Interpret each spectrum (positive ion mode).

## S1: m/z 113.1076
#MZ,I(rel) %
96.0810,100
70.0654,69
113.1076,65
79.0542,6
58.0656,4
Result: Ion C6H13N2+, likely [M+H]+ of C6H12N2; structure open. Elutes at 84 s. Energy setting: 40.
Peak assignments: 113.1076: C6H13N2+ (precursor); 96.0810: C6H10N+ (NH3 lost); 70.0654: C4H8N+ (C2H5N lost); 58.0656: C3H8N+ (C3H5N lost)

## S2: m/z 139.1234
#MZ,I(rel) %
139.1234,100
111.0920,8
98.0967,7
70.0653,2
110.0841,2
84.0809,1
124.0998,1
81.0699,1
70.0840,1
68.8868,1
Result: The ion is C8H15N2+. Elutes at 85 s. Energy setting: 40.
Peak assignments: 139.1234: C8H15N2+ (precursor); 111.0920: C6H11N2+ (C2H4 lost); 98.0967: C6H12N+ (C2H3N lost); 84.0809: C5H10N+ (C3H5N lost); 81.0699: C6H9+ (C2H6N2 lost); 70.0653: C4H8N+ (C4H7N lost)

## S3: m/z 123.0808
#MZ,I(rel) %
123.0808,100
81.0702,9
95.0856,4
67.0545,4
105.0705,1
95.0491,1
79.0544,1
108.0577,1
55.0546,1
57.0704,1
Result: The ion is C8H11O+. Elutes at 86 s. Energy setting: 40.
Peak assignments: 123.0808: C8H11O+ (precursor); 105.0705: C8H9+ (H2O lost); 95.0856: C7H11+ (CO lost); 95.0491: C6H7O+ (C2H4 lost); 81.0702: C6H9+ (C2H2O lost); 79.0544: C6H7+ (C2H4O lost); 67.0545: C5H7+ (C3H4O lost); 57.0704: C4H9+ (C4H2O lost); 55.0546: C4H7+ (C4H4O lost)

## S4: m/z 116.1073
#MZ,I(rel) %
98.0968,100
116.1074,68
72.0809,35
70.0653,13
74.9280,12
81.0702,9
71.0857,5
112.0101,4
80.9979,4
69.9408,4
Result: The ion is C6H14NO+. Elutes at 86 s. Energy setting: 40.
Peak assignments: 116.1074: C6H14NO+ (precursor); 98.0968: C6H12N+ (H2O lost); 81.0702: C6H9+ (H2O + NH3 lost); 72.0809: C4H10N+ (C2H4O lost); 71.0857: C5H11+ (CH3NO lost); 70.0653: C4H8N+ (C2H6O lost)

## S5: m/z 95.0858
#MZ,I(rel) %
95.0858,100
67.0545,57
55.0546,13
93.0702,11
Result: The ion is C7H11+. May be an in-source fragment. Elutes at 87 s. Energy setting: 40.
Peak assignments: 95.0858: C7H11+ (precursor); 67.0545: C5H7+ (C2H4 lost); 55.0546: C4H7+ (C3H4 lost)

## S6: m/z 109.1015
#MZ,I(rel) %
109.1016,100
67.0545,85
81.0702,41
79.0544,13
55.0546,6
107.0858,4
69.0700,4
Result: The ion is C8H13+. May be an in-source fragment. Elutes at 87 s. Energy setting: 40.
Peak assignments: 109.1016: C8H13+ (precursor); 81.0702: C6H9+ (C2H4 lost); 79.0544: C6H7+ (C2H6 lost); 69.0700: C5H9+ (C3H4 lost); 67.0545: C5H7+ (C3H6 lost); 55.0546: C4H7+ (C4H6 lost)

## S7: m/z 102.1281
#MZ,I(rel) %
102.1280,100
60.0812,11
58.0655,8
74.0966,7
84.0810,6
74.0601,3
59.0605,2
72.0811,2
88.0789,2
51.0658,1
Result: The ion is C6H16N+. Elutes at 88 s. Energy setting: 40.
Peak assignments: 102.1280: C6H16N+ (precursor); 74.0966: C4H12N+ (C2H4 lost); 72.0811: C4H10N+ (C2H6 lost); 60.0812: C3H10N+ (C3H6 lost); 58.0655: C3H8N+ (C3H8 lost)

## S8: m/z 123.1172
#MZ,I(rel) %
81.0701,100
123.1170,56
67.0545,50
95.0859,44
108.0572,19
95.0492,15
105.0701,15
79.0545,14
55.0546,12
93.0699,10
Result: The ion is C9H15+. May be an in-source fragment. Elutes at 88 s. Energy setting: 40.
Peak assignments: 123.1170: C9H15+ (precursor); 95.0859: C7H11+ (C2H4 lost); 93.0699: C7H9+ (C2H6 lost); 81.0701: C6H9+ (C3H6 lost); 79.0545: C6H7+ (C3H8 lost); 67.0545: C5H7+ (C4H8 lost); 55.0546: C4H7+ (C5H8 lost)

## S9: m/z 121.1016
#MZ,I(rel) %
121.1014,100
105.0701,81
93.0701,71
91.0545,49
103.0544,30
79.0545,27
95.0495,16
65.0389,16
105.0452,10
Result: The ion is C9H13+. May be an in-source fragment. Elutes at 88 s. Energy setting: 40.
Peak assignments: 121.1014: C9H13+ (precursor); 105.0701: C8H9+ (CH4 lost); 93.0701: C7H9+ (C2H4 lost); 91.0545: C7H7+ (C2H6 lost); 79.0545: C6H7+ (C3H6 lost); 65.0389: C5H5+ (C4H8 lost)

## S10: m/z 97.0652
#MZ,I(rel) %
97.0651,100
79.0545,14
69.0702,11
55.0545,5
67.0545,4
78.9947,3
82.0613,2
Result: The ion is C6H9O+. Elutes at 88 s. Energy setting: 40.
Peak assignments: 97.0651: C6H9O+ (precursor); 79.0545: C6H7+ (H2O lost); 69.0702: C5H9+ (CO lost); 67.0545: C5H7+ (CH2O lost); 55.0545: C4H7+ (C2H2O lost)

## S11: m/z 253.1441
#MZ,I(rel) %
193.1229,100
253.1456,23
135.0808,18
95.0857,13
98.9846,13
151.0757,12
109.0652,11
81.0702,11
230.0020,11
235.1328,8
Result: The ion is C14H21O4+. Elutes at 90 s. Energy setting: 40.
Peak assignments: 253.1456: C14H21O4+ (precursor); 235.1328: C14H19O3+ (H2O lost); 193.1229: C12H17O2+ (C2H4O2 lost); 151.0757: C9H11O2+; 135.0808: C9H11O+; 109.0652: C7H9O+; 95.0857: C7H11+; 81.0702: C6H9+

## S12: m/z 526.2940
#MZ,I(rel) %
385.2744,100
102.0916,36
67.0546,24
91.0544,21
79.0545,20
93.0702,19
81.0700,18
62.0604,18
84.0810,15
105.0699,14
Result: Lipid: LPE 22:6 (C27H44NO7P, [M+H]+). Double-bond position and branching are not determined. Elutes at 91 s. Energy setting: 40.
Peak assignments: 385.2744: C25H37O3+; 105.0699: C8H9+; 102.0916: C5H12NO+; 93.0702: C7H9+; 91.0544: C7H7+; 84.0810: C5H10N+; 81.0700: C6H9+; 79.0545: C6H7+; 67.0546: C5H7+; 62.0604: C2H8NO+

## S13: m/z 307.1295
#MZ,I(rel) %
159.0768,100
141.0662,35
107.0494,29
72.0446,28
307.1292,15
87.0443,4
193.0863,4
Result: Tentative composition C15H19N2O5+. Another ion of the same compound would help confirm this. Elutes at 91 s. Energy setting: 40.
Peak assignments: 307.1292: C15H19N2O5+ (precursor); 193.0863: C11H13O3+; 159.0768: C6H11N2O3+; 141.0662: C6H9N2O2+; 107.0494: C7H7O+; 87.0443: C4H7O2+; 72.0446: C3H6NO+

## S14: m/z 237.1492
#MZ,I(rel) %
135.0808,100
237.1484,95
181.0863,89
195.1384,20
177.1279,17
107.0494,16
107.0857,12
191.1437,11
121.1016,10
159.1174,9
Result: The ion is C14H21O3+. Elutes at 92 s. Energy setting: 40.
Peak assignments: 237.1484: C14H21O3+ (precursor); 195.1384: C12H19O2+ (C2H2O lost); 191.1437: C13H19O+ (CH2O2 lost); 181.0863: C10H13O3+ (C4H8 lost); 177.1279: C12H17O+ (C2H4O2 lost); 159.1174: C12H15+ (C2H6O3 lost); 135.0808: C9H11O+; 121.1016: C9H13+; 107.0857: C8H11+; 107.0494: C7H7O+

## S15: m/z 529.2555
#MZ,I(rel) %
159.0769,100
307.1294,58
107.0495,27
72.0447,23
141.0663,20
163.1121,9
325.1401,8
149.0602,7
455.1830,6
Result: The ion is C28H37N2O8+. Elutes at 92 s. Energy setting: 40.
Peak assignments: 455.1830: C24H27N2O7+ (C4H10O lost); 325.1401: C15H21N2O6+; 307.1294: C15H19N2O5+; 163.1121: C11H15O+; 159.0769: C6H11N2O3+; 149.0602: C9H9O2+; 141.0663: C6H9N2O2+; 107.0495: C7H7O+; 72.0447: C3H6NO+

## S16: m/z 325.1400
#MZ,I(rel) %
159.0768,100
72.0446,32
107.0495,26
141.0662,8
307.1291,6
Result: Tentative composition C15H21N2O6+. Elutes at 93 s. Energy setting: 40.
Peak assignments: 307.1291: C15H19N2O5+ (H2O lost); 159.0768: C6H11N2O3+; 141.0662: C6H9N2O2+; 107.0495: C7H7O+; 72.0446: C3H6NO+

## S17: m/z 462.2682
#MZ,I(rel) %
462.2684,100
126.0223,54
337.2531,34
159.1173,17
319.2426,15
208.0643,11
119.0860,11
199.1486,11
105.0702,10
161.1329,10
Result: Level 3: related to the [M+H-2H2O]+ ion of Taurocholic acid, CC(CCC(=O)NCCS(=O)(=O)O)C1CCC2C3C(O)CC4CC(O)CCC4(C)C3CC(O)C12C, with -H2O (-18.0106 Da). That gives C26H40NO4S+. The link is tentative. Elutes at 94 s. Energy setting: 40.
Peak assignments: 462.2684: C26H40NO4S+ (precursor); 337.2531: C24H33O+; 319.2426: C24H31+; 208.0643: C7H14NO4S+; 199.1486: C15H19+; 161.1329: C12H17+; 159.1173: C12H15+; 126.0223: C2H8NO3S+; 119.0860: C9H11+; 105.0702: C8H9+

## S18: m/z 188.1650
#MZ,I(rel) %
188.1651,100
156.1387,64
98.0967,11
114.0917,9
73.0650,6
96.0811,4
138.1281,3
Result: Ion C10H22NO2+, likely [M+H]+ of C10H21NO2; structure open. Elutes at 94 s. Energy setting: 40.
Peak assignments: 188.1651: C10H22NO2+ (precursor); 156.1387: C9H18NO+ (CH4O lost); 138.1281: C9H16N+ (CH6O2 lost); 114.0917: C6H12NO+ (C4H10O lost); 98.0967: C6H12N+ (C4H10O2 lost); 96.0811: C6H10N+ (C4H12O2 lost); 73.0650: C4H9O+

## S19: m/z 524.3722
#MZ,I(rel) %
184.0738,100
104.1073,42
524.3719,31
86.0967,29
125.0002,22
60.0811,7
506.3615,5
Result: LPC 18:0, C26H54NO7P, [M+H]+; lysophosphatidylcholine by its class-specific fragments. Branching and the place of the chain on the backbone are not determined. Elutes at 95 s. Energy setting: 40.
Peak assignments: 524.3719: C26H55NO7P+ (precursor); 506.3615: C26H53NO6P+ (H2O lost); 184.0738: C5H15NO4P+; 125.0002: C2H6O4P+; 104.1073: C5H14NO+; 86.0967: C5H12N+; 60.0811: C3H10N+

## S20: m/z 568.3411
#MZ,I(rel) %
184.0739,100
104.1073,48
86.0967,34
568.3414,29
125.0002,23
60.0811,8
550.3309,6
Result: [M+H]+ of LPC 22:6, C30H50NO7P (rule-based lipid annotation). Double-bond position and branching are not determined. Elutes at 95 s. Energy setting: 40.
Peak assignments: 568.3414: C30H51NO7P+ (precursor); 550.3309: C30H49NO6P+ (H2O lost); 184.0739: C5H15NO4P+; 125.0002: C2H6O4P+; 104.1073: C5H14NO+; 86.0967: C5H12N+; 60.0811: C3H10N+

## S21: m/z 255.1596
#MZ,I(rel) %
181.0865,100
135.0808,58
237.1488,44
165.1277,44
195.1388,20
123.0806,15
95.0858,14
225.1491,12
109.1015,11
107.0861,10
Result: The ion is C14H23O4+. Elutes at 95 s. Energy setting: 40.
Peak assignments: 237.1488: C14H21O3+ (H2O lost); 225.1491: C13H21O3+ (CH2O lost); 195.1388: C12H19O2+ (C2H4O2 lost); 181.0865: C10H13O3+ (C4H10O lost); 165.1277: C11H17O+ (C3H6O3 lost); 135.0808: C9H11O+; 123.0806: C8H11O+; 109.1015: C8H13+; 107.0861: C8H11+; 95.0858: C7H11+

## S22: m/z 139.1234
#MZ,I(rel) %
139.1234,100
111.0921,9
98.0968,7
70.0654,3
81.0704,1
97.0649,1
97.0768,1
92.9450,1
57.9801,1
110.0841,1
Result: The ion is C8H15N2+. Elutes at 95 s. Energy setting: 40.
Peak assignments: 139.1234: C8H15N2+ (precursor); 111.0921: C6H11N2+ (C2H4 lost); 98.0968: C6H12N+ (C2H3N lost); 97.0768: C5H9N2+ (C3H6 lost); 81.0704: C6H9+ (C2H6N2 lost); 70.0654: C4H8N+ (C4H7N lost)

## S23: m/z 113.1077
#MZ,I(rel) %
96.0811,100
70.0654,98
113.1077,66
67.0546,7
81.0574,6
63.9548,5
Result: Ion C6H13N2+, likely [M+H]+ of C6H12N2; structure open. Elutes at 95 s. Energy setting: 40.
Peak assignments: 113.1077: C6H13N2+ (precursor); 96.0811: C6H10N+ (NH3 lost); 70.0654: C4H8N+ (C2H5N lost); 67.0546: C5H7+ (CH6N2 lost)

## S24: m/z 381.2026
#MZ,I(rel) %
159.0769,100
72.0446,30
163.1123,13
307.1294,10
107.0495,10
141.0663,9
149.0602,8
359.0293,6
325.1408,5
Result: Ion C19H29N2O6+, likely [M+H]+ of C19H28N2O6; structure open. Elutes at 96 s. Energy setting: 40.
Peak assignments: 325.1408: C15H21N2O6+ (C4H8 lost); 307.1294: C15H19N2O5+ (C4H10O lost); 163.1123: C11H15O+; 159.0769: C6H11N2O3+; 149.0602: C9H9O2+; 141.0663: C6H9N2O2+; 107.0495: C7H7O+; 72.0446: C3H6NO+

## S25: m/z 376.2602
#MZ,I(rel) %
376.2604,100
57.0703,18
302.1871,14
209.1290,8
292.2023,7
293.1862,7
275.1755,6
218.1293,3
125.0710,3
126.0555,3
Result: The ion is C21H34N3O3+. Elutes at 96 s. Energy setting: 40.
Peak assignments: 376.2604: C21H34N3O3+ (precursor); 302.1871: C17H24N3O2+ (C4H10O lost); 293.1862: C16H25N2O3+ (C5H9N lost); 292.2023: C16H26N3O2+ (C5H8O lost); 275.1755: C16H23N2O2+; 218.1293: C12H16N3O+; 209.1290: C11H17N2O2+; 126.0555: C6H8NO2+; 125.0710: C6H9N2O+; 57.0703: C4H9+

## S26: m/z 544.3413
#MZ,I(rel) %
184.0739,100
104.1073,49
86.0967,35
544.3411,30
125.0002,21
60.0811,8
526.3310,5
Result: [M+H]+ of LPC 20:4, C28H50NO7P (rule-based lipid annotation). The chain is known only by its carbons and double bonds. Elutes at 96 s. Energy setting: 40.
Peak assignments: 544.3411: C28H51NO7P+ (precursor); 526.3310: C28H49NO6P+ (H2O lost); 184.0739: C5H15NO4P+; 125.0002: C2H6O4P+; 104.1073: C5H14NO+; 86.0967: C5H12N+; 60.0811: C3H10N+

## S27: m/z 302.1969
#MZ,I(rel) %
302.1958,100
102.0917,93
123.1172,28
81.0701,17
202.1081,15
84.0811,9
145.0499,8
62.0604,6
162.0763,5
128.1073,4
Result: The ion is C15H28NO5+. Elutes at 96 s. Energy setting: 40.
Peak assignments: 302.1958: C15H28NO5+ (precursor); 202.1081: C9H16NO4+; 162.0763: C6H12NO4+; 145.0499: C6H9O4+; 128.1073: C7H14NO+; 123.1172: C9H15+; 102.0917: C5H12NO+; 84.0811: C5H10N+; 81.0701: C6H9+; 62.0604: C2H8NO+

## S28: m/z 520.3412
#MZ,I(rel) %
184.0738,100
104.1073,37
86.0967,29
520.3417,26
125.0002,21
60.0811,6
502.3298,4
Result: Fragments are those of a lysophosphatidylcholine. Mass fits LPC 18:2, C26H50NO7P, as [M+H]+. Elutes at 97 s. Energy setting: 40.
Peak assignments: 520.3417: C26H51NO7P+ (precursor); 502.3298: C26H49NO6P+ (H2O lost); 184.0738: C5H15NO4P+; 125.0002: C2H6O4P+; 104.1073: C5H14NO+; 86.0967: C5H12N+; 60.0811: C3H10N+

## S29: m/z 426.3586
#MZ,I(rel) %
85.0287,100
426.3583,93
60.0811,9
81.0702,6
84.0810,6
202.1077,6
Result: The ion is C25H48NO4+. Elutes at 97 s. Energy setting: 40.
Peak assignments: 426.3583: C25H48NO4+ (precursor); 202.1077: C9H16NO4+; 85.0287: C4H5O2+; 84.0810: C5H10N+; 81.0702: C6H9+; 60.0811: C3H10N+

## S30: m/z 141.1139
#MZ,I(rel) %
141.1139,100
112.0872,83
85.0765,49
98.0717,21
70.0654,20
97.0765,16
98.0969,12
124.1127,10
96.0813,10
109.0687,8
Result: Ion C6H13N4+, likely [M+H]+ of C6H12N4; structure open. Likely class: Diazinanes. Elutes at 97 s. Energy setting: 40.
Peak assignments: 141.1139: C6H13N4+ (precursor); 112.0872: C5H10N3+ (CH3N lost); 98.0717: C4H8N3+ (C2H5N lost); 97.0765: C5H9N2+ (CH4N2 lost); 85.0765: C4H9N2+ (C2H4N2 lost); 70.0654: C4H8N+ (C2H5N3 lost)
Possible structures for C6H12N4 [M+H]+ (probability): 0.30 Methenamine, C1N2CN3CN1CN(C2)C3; 0.07 1,3,5,7-tetrazatricyclo[5.1.1.13,5]decane, C1N2CN1CN1CN(C1)C2; 0.06 1,2,3,4,5,6,7,8-octahydropyrazino[2,3-b]pyrazine, C1CNC2=C(N1)NCCN2; 0.57 none of these

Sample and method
Acquired on: Thermo Q Exactive HF-X Orbitrap
Method: positive ion data-dependent MS/MS
Run type: pooled QC
Run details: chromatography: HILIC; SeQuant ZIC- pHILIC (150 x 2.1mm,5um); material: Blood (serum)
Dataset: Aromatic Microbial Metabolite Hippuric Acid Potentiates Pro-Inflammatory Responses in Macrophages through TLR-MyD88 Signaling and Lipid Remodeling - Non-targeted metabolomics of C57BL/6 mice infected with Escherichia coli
